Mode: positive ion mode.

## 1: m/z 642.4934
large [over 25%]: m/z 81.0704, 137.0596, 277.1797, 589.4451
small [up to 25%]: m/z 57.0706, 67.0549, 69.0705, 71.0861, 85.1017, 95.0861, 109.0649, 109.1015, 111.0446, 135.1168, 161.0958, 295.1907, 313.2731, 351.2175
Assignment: Ion C36H68NO8+, likely [M+NH4]+ of C36H64O8; structure open. (p = 0.91). Collision energy 27.5.
Annotated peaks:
57.0706 C4H9+
67.0549 C5H7+
69.0705 C5H9+
71.0861 C5H11+
81.0704 C6H9+
85.1017 C6H13+
95.0861 C7H11+
109.0649 C7H9O+
109.1015 C8H13+
111.0446 C6H7O2+
135.1168 C10H15+
137.0596 C8H9O2+
161.0958 C11H13O+
277.1797 C17H25O3+
295.1907 C17H27O4+
351.2175 C20H31O5+

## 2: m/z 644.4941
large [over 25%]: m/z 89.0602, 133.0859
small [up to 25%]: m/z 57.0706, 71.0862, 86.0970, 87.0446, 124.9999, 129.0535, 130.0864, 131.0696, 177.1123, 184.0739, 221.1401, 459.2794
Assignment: Composition C32H70NO11+; not identified further. (p = 0.96). Collision energy 27.5.
Annotated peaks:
57.0706 C4H9+
71.0862 C5H11+
87.0446 C4H7O2+
89.0602 C4H9O2+
133.0859 C6H13O3+
177.1123 C8H17O4+

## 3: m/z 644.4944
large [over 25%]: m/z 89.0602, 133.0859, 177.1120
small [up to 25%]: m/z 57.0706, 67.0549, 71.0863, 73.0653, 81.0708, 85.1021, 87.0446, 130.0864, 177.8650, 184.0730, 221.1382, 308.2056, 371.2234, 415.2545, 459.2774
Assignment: Composition C32H70NO11+; not identified further. (p = 0.96). Collision energy 27.5.
Annotated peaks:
57.0706 C4H9+
71.0863 C5H11+
85.1021 C6H13+
87.0446 C4H7O2+
89.0602 C4H9O2+
133.0859 C6H13O3+
177.1120 C8H17O4+
221.1382 C10H21O5+
415.2545 C18H39O10+

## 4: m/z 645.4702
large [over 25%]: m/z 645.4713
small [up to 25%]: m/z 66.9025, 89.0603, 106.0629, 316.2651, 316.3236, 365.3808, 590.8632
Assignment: Unassigned. Collision energy 27.5.

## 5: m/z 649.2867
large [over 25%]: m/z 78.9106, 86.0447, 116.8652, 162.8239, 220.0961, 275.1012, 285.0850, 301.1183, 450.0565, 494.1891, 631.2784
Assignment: Level 4: C33H35F3N8O3 | [M+H]+. Collision energy 27.5.
Annotated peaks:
301.1183 C9H14FN8O3+
494.1891 C30H25FN3O3+
631.2784 C33H34F3N8O2+ loss of H2O

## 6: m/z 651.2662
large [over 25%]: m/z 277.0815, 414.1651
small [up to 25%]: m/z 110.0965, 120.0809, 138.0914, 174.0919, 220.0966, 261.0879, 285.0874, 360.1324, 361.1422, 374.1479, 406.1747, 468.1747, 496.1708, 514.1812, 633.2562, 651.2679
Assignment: Best formula C32H33F3N8O4 as [M+H]+; not identified further. Collision energy 27.5.
Annotated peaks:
110.0965 C7H12N+
120.0809 C8H10N+
138.0914 C8H12NO+
496.1708 C24H21F3N7O2+
633.2562 C32H32F3N8O3+ loss of H2O
651.2679 C32H34F3N8O4+ (precursor)

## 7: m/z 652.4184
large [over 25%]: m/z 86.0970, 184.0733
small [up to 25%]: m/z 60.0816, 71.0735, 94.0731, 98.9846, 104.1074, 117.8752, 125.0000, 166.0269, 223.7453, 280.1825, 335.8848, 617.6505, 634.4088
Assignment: Composition C32H63NO10P+; not identified further. (p = 0.99). Collision energy 27.5.
Annotated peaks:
60.0816 C3H10N+
86.0970 C5H12N+
125.0000 C2H6O4P+
184.0733 C5H15NO4P+
634.4088 C32H61NO9P+ loss of H2O

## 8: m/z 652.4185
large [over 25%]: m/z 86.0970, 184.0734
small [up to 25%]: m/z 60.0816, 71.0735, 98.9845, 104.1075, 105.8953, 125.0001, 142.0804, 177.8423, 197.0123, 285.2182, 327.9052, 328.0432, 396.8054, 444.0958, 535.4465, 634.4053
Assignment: Composition C32H63NO10P+; not identified further. (p = 0.99). Collision energy 27.5.
Annotated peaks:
60.0816 C3H10N+
86.0970 C5H12N+
104.1075 C5H14NO+
125.0001 C2H6O4P+
184.0734 C5H15NO4P+

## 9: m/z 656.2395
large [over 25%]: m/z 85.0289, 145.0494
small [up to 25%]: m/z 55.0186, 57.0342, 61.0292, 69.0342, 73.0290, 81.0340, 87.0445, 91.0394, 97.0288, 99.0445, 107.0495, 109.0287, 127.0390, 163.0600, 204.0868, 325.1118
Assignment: Composition C26H42NO18+; not identified further. (p = 1.00). Collision energy 27.5.
Annotated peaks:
61.0292 C2H5O2+
69.0342 C4H5O+
81.0340 C5H5O+
85.0289 C4H5O2+
91.0394 C3H7O3+
97.0288 C5H5O2+
107.0495 C7H7O+
109.0287 C6H5O2+
127.0390 C6H7O3+
145.0494 C6H9O4+
163.0600 C6H11O5+
204.0868 C8H14NO5+

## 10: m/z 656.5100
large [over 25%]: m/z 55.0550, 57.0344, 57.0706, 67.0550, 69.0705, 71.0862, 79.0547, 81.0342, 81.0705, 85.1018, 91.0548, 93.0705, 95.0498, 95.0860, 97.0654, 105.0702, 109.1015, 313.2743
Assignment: Ion C37H70NO8+, likely [M+NH4]+ of C37H66O8; structure open. (p = 0.98). Collision energy 27.5.
Ranked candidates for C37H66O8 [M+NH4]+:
CCCCCCCCCCCCCCCC(=O)OCC(O)COC(=O)CC=CCC1C(O)CC(O)C1C=CC(O)CCCCC, p=0.08
Bullatalicin, CCCCCCCCCCC(O)C1CCC(C(O)CCC(O)C2CCC(CCCCCCCC(O)CC3=CC(C)OC3=O)O2)O1, p=0.04
none of these, p=0.88
Annotated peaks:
55.0550 C4H7+
57.0344 C3H5O+
57.0706 C4H9+
67.0550 C5H7+
69.0705 C5H9+
71.0862 C5H11+
79.0547 C6H7+
81.0342 C5H5O+
81.0705 C6H9+
85.1018 C6H13+
91.0548 C7H7+
93.0705 C7H9+
95.0498 C6H7O+
95.0860 C7H11+
97.0654 C6H9O+
105.0702 C8H9+
109.1015 C8H13+
313.2743 C19H37O3+

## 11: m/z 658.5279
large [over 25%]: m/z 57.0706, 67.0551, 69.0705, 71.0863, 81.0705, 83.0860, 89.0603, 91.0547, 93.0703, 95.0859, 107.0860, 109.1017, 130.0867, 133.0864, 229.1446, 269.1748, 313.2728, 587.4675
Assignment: Composition C37H72NO8+; not identified further. (p = 0.93). Collision energy 27.5.
Annotated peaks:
57.0706 C4H9+
67.0551 C5H7+
69.0705 C5H9+
71.0863 C5H11+
81.0705 C6H9+
83.0860 C6H11+
91.0547 C7H7+
93.0703 C7H9+
95.0859 C7H11+
107.0860 C8H11+
109.1017 C8H13+
229.1446 C12H21O4+
269.1748 C15H25O4+
587.4675 C37H63O5+ loss of H9NO3

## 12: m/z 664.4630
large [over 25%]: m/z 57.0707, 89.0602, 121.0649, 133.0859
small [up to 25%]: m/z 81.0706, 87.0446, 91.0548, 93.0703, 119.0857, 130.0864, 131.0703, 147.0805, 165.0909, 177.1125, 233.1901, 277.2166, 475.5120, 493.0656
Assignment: Ion C34H66NO11+, likely [M+NH4]+ of C34H62O11; structure open. (p = 0.96). Collision energy 27.5.
Ranked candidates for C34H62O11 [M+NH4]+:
Oxtoxynol-10, CC(C)(C)CC(C)(C)c1ccc(OCCOCCOCCOCCOCCOCCOCCOCCOCCOCCO)cc1, p=0.48
CCCCCCCCc1ccc(OCCOCCOCCOCCOCCOCCOCCOCCOCCOCCO)cc1, p=0.10
none of these, p=0.42
Annotated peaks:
57.0707 C4H9+
81.0706 C6H9+
87.0446 C4H7O2+
89.0602 C4H9O2+
91.0548 C7H7+
93.0703 C7H9+
119.0857 C9H11+
121.0649 C8H9O+
131.0703 C6H11O3+
133.0859 C6H13O3+
147.0805 C10H11O+
165.0909 C10H13O2+
177.1125 C8H17O4+
233.1901 C16H25O+
277.2166 C18H29O2+

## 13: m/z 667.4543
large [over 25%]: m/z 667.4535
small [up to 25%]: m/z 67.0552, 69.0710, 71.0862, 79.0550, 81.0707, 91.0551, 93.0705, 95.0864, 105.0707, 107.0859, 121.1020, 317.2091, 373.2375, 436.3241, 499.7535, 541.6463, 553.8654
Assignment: Ion C39H64NaO7+, likely [M+Na]+ of C39H64O7; structure open. (p = 0.95). Collision energy 27.5.
Ranked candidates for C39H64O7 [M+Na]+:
DG(9D3/9D3/0:0), CCCc1oc(CCCCCCCCC(=O)OCC(CO)OC(=O)CCCCCCCCc2oc(CCC)c(C)c2C)c(C)c1C, p=0.41
CCCCCCc1ccc(CCCCCCCC(=O)OCC(O)COC(=O)CCCCCCCc2ccc(CCCCCC)o2)o1, p=0.07
CCCc1oc(CCCCCCCCC(=O)OCC(O)COC(=O)CCCCCCCCc2oc(CCC)c(C)c2C)c(C)c1C (in silico), p=0.04
none of these, p=0.48
Annotated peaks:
67.0552 C5H7+
69.0710 C5H9+
71.0862 C5H11+
79.0550 C6H7+
81.0707 C6H9+
91.0551 C7H7+
93.0705 C7H9+
95.0864 C7H11+
105.0707 C8H9+
107.0859 C8H11+
121.1020 C9H13+
317.2091 C18H30NaO3+
373.2375 C23H33O4+
667.4535 C39H64NaO7+ (precursor)

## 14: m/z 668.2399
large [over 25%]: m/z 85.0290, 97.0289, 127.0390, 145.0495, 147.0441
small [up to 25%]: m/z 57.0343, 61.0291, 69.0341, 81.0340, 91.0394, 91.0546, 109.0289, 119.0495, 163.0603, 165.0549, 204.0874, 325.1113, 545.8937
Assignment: Ion C27H42NO18+, likely [M+NH4]+ of C27H38O18; structure open. (p = 0.99). Collision energy 27.5.
Annotated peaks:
57.0343 C3H5O+
61.0291 C2H5O2+
69.0341 C4H5O+
81.0340 C5H5O+
85.0290 C4H5O2+
91.0394 C3H7O3+
91.0546 C7H7+
97.0289 C5H5O2+
109.0289 C6H5O2+
119.0495 C8H7O+
127.0390 C6H7O3+
145.0495 C6H9O4+
147.0441 C9H7O2+
163.0603 C6H11O5+
165.0549 C9H9O3+
204.0874 C8H14NO5+
325.1113 C22H15NO2+•

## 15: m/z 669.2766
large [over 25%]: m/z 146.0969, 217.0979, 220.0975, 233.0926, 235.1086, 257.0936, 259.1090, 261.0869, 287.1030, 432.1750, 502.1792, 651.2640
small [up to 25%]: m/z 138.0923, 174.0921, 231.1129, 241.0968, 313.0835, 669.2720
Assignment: Ion C34H42FN4O7S+; neutral C34H41FN4O7S, RDBE 16; structure open. Collision energy 27.5.
Annotated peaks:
231.1129 C13H15N2O2+
233.0926 C12H13N2O3+
651.2640 C34H40FN4O6S+ loss of H2O
669.2720 C34H42FN4O7S+ (precursor)

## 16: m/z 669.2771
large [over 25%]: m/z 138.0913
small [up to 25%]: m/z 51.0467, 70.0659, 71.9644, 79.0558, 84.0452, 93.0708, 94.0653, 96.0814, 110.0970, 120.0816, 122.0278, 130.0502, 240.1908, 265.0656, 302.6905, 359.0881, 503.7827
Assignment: C36H40F3N2O7+ fits the precursor and fragments; [M+H]+ of C36H39F3N2O7. Structure not assigned. Collision energy 27.5.
Annotated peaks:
70.0659 C4H8N+
79.0558 C3H8FO+
84.0452 C4H6NO+
94.0653 C6H8N+
96.0814 C6H10N+
110.0970 C7H12N+
122.0278 C6H3FN2+•
130.0502 C5H8NO3+
138.0913 C8H12NO+

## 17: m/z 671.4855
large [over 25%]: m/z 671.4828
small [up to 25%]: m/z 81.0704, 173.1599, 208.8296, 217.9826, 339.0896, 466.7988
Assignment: Not annotated. Collision energy 27.5.

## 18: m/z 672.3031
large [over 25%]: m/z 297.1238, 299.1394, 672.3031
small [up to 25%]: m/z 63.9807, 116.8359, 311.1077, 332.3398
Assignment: Not annotated. Collision energy 27.5.

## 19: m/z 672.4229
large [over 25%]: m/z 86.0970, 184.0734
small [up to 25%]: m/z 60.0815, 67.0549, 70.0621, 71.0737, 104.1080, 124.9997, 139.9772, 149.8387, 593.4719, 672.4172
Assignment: Composition C35H63NO9P+; not identified further. (p = 0.96). Collision energy 27.5.
Annotated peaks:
60.0815 C3H10N+
67.0549 C5H7+
86.0970 C5H12N+
124.9997 C2H6O4P+
184.0734 C5H15NO4P+
672.4172 C35H63NO9P+ (precursor)

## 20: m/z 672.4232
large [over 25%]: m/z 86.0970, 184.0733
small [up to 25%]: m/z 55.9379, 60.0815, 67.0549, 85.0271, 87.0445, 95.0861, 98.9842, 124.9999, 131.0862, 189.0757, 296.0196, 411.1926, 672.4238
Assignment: Composition C35H63NO9P+; not identified further. (p = 0.96). Collision energy 27.5.
Annotated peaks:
60.0815 C3H10N+
67.0549 C5H7+
86.0970 C5H12N+
87.0445 C4H7O2+
124.9999 C2H6O4P+
184.0733 C5H15NO4P+
189.0757 C8H13O5+
672.4238 C35H63NO9P+ (precursor)

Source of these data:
Organism listed for the study: Physcomitrium patens
Acquired on: Q Exactive
Title: Reference metabolome of Physcomitrium patens, several tissues, redundant spectra removed
